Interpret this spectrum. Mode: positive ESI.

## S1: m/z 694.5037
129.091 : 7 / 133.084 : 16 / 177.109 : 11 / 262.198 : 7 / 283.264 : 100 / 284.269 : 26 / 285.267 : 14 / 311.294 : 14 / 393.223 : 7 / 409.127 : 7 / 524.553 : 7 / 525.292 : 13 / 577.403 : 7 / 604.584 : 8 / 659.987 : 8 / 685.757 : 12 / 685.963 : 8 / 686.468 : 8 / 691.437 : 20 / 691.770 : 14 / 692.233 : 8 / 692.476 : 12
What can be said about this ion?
Composition C34H73NNaO11+; not identified further. This ion alone may not settle the call. Elutes at 7.2 min.
Peak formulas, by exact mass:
m/z 311.294 C20H39O2+
m/z 283.264 C18H35O2+
m/z 262.198 C13H28NO4+
m/z 133.084 C6H13O3+
m/z 129.091 C7H13O2+

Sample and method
Organism or sample type: Homo sapiens
Instrument: maXis
Preparation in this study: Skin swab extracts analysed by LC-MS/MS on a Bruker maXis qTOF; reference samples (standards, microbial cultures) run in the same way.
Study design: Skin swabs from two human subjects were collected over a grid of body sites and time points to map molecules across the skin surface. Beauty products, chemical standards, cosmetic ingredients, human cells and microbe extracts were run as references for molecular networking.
Material: skin swab
Title: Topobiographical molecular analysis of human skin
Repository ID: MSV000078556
